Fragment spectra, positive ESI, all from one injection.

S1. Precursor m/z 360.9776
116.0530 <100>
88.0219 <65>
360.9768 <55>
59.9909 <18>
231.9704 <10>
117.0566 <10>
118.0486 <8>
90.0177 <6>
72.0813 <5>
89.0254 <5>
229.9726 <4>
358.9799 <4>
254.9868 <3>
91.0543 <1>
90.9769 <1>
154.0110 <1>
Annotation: No confident match or formula. Retention time: 4.6 min.

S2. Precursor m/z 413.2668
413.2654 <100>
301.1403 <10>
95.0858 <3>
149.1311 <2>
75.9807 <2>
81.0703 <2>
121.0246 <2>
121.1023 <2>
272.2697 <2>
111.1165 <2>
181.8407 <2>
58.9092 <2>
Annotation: Likely formula C24H38O4 ([M+Na]+, ion C24H38NaO4+). Class: Benzene and substituted derivatives. Retention time: 6.9 min.
Fragment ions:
  m/z 81.0703 C6H9+
  m/z 95.0858 C7H11+
  m/z 111.1165 C8H15+
  m/z 121.1023 C9H13+
  m/z 301.1403 C16H22NaO4+ (loss of C8H16)
  m/z 413.2654 C24H38NaO4+ (precursor)
Candidates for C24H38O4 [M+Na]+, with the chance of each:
  0.30 Diisooctyl phthalate, CC(C)CCCCCOC(=O)c1ccccc1C(=O)OCCCCCC(C)C
  0.11 Dioctyl Phthalate, CCCCCCCCOC(=O)c1ccccc1C(=O)OCCCCCCCC
  0.11 CCCCCCC(C)OC(=O)c1ccccc1C(=O)OC(C)CCCCCC
  0.48 something else

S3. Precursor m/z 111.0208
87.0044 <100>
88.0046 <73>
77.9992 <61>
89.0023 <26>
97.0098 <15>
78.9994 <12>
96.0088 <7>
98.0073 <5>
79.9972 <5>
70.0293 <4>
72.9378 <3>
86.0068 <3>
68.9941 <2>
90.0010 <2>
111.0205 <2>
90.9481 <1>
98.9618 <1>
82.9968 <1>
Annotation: No confident match or formula. Retention time: 5.9 min.

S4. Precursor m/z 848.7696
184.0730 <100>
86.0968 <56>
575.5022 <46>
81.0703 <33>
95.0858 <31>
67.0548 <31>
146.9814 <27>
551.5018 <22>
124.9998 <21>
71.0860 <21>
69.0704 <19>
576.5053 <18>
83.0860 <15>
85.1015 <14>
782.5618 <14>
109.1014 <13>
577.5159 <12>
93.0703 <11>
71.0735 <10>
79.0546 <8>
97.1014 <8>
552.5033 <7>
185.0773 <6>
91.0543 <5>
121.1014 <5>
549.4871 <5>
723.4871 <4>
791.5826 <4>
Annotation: Level 4: C53H102NO6+. Retention time: 5.3 min.
Fragment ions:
  m/z 67.0548 C5H7+
  m/z 69.0704 C5H9+
  m/z 71.0860 C5H11+
  m/z 79.0546 C6H7+
  m/z 81.0703 C6H9+
  m/z 83.0860 C6H11+
  m/z 85.1015 C6H13+
  m/z 86.0968 C5H12N+
  m/z 91.0543 C7H7+
  m/z 93.0703 C7H9+
  m/z 95.0858 C7H11+
  m/z 97.1014 C7H13+
  m/z 109.1014 C8H13+
  m/z 121.1014 C9H13+
  m/z 184.0730 C9H12O4+•
  m/z 549.4871 C35H65O4+
  m/z 551.5018 C35H67O4+
  m/z 575.5022 C37H67O4+

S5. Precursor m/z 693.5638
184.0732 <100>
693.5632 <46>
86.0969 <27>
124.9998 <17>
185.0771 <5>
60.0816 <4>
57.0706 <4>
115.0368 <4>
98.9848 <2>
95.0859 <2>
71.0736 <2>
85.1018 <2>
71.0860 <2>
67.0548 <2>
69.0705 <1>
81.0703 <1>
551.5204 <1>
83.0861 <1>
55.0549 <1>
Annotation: Not annotated. Retention time: 4.6 min.

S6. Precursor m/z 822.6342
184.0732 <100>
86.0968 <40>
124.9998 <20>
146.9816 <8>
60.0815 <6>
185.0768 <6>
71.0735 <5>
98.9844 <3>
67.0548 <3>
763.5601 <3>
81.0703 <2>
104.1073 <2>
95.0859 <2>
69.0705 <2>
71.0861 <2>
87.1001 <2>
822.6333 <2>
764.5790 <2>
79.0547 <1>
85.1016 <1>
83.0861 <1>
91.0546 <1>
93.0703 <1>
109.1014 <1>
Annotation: Composition C46H90NNaO7P+; not identified further. This ion alone may not settle the call. Retention time: 4.2 min.
Fragment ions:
  m/z 60.0815 C3H10N+
  m/z 86.0968 C5H12N+
  m/z 146.9816 C2H5NaO4P+
  m/z 822.6333 C46H90NNaO7P+ (precursor)

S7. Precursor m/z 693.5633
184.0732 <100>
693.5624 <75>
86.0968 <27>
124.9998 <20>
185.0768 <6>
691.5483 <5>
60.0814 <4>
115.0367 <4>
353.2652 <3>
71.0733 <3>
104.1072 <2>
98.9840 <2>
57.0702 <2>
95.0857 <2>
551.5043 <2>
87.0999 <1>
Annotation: No annotation. Retention time: 4.3 min.

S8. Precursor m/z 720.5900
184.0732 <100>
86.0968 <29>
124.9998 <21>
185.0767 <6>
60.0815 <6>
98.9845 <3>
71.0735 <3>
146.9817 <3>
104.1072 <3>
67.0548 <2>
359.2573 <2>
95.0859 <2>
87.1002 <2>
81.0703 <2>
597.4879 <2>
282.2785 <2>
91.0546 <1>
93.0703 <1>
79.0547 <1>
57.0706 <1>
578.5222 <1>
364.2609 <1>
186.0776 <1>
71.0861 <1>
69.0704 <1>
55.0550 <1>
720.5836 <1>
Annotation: Composition C40H83NO7P+; not identified further. Class: Glycerophospholipids. Retention time: 3.9 min.
Fragment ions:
  m/z 60.0815 C3H10N+
  m/z 86.0968 C5H12N+
  m/z 124.9998 C2H6O4P+
  m/z 184.0732 C5H15NO4P+
  m/z 720.5836 C40H83NO7P+ (precursor)

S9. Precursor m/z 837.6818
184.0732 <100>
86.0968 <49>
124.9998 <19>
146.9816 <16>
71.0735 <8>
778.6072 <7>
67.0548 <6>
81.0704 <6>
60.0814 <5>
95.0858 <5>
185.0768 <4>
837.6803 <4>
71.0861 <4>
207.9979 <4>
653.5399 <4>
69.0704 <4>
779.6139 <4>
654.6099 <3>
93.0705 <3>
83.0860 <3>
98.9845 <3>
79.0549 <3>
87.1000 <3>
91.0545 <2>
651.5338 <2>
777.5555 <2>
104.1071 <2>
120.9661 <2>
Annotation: Composition C47H95N2NaO6P+; not identified further. This ion alone may not settle the call. Retention time: 5.2 min.
Fragment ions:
  m/z 60.0814 C3H10N+
  m/z 67.0548 C5H7+
  m/z 81.0704 C6H9+
  m/z 86.0968 C5H12N+
  m/z 95.0858 C7H11+
  m/z 146.9816 C2H5NaO4P+
  m/z 778.6072 C44H86NNaO6P+ (loss of C3H9N)
  m/z 837.6803 C47H95N2NaO6P+ (precursor)

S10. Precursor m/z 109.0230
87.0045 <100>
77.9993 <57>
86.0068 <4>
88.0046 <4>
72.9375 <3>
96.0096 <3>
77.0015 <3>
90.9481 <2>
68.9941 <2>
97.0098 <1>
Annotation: Unassigned. Retention time: 6.3 min.

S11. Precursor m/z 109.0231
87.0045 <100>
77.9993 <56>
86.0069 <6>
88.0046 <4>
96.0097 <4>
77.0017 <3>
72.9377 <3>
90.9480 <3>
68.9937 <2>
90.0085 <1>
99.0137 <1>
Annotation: Unknown. Retention time: 6.1 min.

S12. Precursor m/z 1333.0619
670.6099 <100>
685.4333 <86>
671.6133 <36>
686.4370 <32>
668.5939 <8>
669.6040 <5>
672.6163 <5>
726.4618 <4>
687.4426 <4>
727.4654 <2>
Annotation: Unknown. Retention time: 5.1 min.

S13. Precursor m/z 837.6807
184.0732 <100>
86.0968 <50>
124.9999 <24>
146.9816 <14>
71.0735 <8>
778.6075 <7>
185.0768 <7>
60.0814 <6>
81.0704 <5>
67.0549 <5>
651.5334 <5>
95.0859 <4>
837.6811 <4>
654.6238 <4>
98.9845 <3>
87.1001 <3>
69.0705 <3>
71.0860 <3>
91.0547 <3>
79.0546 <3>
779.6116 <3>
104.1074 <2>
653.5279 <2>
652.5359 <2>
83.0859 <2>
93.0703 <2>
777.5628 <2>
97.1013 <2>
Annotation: Composition C47H95N2NaO6P+; not identified further. This ion alone may not settle the call. Retention time: 4.5 min.
Fragment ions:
  m/z 60.0814 C3H10N+
  m/z 67.0549 C5H7+
  m/z 81.0704 C6H9+
  m/z 86.0968 C5H12N+
  m/z 146.9816 C2H5NaO4P+
  m/z 778.6075 C44H86NNaO6P+ (loss of C3H9N)
  m/z 837.6811 C47H95N2NaO6P+ (precursor)

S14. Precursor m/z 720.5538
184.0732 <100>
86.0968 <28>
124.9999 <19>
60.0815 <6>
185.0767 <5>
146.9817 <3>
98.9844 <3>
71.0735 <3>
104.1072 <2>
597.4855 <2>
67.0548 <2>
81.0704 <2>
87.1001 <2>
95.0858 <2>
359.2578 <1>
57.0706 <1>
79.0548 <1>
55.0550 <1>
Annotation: Composition C39H79NO8P+; not identified further. Retention time: 4.0 min.
Fragment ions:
  m/z 60.0815 C3H10N+
  m/z 86.0968 C5H12N+
  m/z 124.9999 C2H6O4P+
  m/z 184.0732 C5H15NO4P+

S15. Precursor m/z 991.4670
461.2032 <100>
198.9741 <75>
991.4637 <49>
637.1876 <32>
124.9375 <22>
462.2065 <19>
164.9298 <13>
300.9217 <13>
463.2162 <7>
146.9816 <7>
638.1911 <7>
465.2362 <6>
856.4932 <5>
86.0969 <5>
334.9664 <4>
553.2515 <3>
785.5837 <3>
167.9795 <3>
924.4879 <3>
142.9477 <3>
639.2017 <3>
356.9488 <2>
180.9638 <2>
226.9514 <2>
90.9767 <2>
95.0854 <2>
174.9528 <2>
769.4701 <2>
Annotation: Unassigned. Retention time: 5.6 min.

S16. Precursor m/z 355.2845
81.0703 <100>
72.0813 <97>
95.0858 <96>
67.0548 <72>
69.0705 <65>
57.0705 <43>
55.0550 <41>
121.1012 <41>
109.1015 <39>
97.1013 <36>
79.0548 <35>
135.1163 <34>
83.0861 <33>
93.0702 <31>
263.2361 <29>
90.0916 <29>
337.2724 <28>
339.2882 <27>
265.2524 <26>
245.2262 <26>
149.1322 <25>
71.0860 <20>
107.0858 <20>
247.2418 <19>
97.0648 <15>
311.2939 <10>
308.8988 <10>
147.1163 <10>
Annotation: Likely formula C21H38O4 ([M+H]+, ion C21H39O4+). Retention time: 6.8 min.
Fragment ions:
  m/z 55.0550 C4H7+
  m/z 57.0705 C4H9+
  m/z 67.0548 C5H7+
  m/z 69.0705 C5H9+
  m/z 71.0860 C5H11+
  m/z 79.0548 C6H7+
  m/z 81.0703 C6H9+
  m/z 83.0861 C6H11+
  m/z 93.0702 C7H9+
  m/z 95.0858 C7H11+
  m/z 97.0648 C6H9O+
  m/z 97.1013 C7H13+
  m/z 107.0858 C8H11+
  m/z 109.1015 C8H13+
  m/z 121.1012 C9H13+
  m/z 135.1163 C10H15+
  m/z 147.1163 C11H15+
  m/z 149.1322 C11H17+
  m/z 245.2262 C18H29+ (loss of C3H10O4)
  m/z 247.2418 C18H31+ (loss of C3H8O4)
  m/z 265.2524 C18H33O+ (loss of C3H6O3)
  m/z 311.2939 C20H39O2+ (loss of CO2)

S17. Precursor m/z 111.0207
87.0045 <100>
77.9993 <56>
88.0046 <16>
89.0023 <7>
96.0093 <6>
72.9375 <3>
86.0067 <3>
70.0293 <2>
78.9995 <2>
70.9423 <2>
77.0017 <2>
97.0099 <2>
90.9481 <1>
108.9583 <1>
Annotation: No annotation. Retention time: 6.3 min.

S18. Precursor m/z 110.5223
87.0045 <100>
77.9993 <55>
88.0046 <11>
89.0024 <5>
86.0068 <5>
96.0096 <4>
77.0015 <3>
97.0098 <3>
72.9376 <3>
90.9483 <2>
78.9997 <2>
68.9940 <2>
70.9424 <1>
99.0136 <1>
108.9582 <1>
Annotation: No annotation. Retention time: 6.3 min.

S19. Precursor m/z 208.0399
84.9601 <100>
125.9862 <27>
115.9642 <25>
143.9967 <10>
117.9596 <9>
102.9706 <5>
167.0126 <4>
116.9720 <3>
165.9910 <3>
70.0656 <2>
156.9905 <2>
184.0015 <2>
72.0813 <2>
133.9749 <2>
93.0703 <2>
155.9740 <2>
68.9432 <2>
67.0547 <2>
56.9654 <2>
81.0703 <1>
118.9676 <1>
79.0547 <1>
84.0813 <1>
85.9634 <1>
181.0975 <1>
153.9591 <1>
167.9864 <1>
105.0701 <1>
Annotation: Unassigned. Retention time: 5.9 min.

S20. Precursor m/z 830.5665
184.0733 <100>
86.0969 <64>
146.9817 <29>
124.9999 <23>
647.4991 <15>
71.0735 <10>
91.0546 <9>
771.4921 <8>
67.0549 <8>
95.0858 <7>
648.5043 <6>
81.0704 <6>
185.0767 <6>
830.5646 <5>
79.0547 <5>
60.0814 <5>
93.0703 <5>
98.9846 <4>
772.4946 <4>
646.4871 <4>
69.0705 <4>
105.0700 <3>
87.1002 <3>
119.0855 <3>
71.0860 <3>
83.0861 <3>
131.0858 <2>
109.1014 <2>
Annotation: Composition C46H82NNaO8P+; not identified further. Retention time: 4.0 min.
Fragment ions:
  m/z 60.0814 C3H10N+
  m/z 67.0549 C5H7+
  m/z 79.0547 C6H7+
  m/z 81.0704 C6H9+
  m/z 86.0969 C5H12N+
  m/z 91.0546 C7H7+
  m/z 93.0703 C7H9+
  m/z 95.0858 C7H11+
  m/z 146.9817 C2H5NaO4P+
  m/z 771.4921 C43H73NaO8P+ (loss of C3H9N)
  m/z 772.4946 C42H72NNaO8P+ (loss of C4H10)
  m/z 830.5646 C46H82NNaO8P+ (precursor)

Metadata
Organism or sample type: Mus musculus
Acquired on: Q Exactive Plus
Study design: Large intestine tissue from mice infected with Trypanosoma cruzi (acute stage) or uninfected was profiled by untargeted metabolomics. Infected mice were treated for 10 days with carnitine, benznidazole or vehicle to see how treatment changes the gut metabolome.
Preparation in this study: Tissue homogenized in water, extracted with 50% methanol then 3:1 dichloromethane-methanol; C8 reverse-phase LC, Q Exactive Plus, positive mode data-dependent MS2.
Material: large intestine tissue
Health: uninfected
Time: 10 days of treatment
Intestine segment position: A
Treatment: none (uninfected)
Data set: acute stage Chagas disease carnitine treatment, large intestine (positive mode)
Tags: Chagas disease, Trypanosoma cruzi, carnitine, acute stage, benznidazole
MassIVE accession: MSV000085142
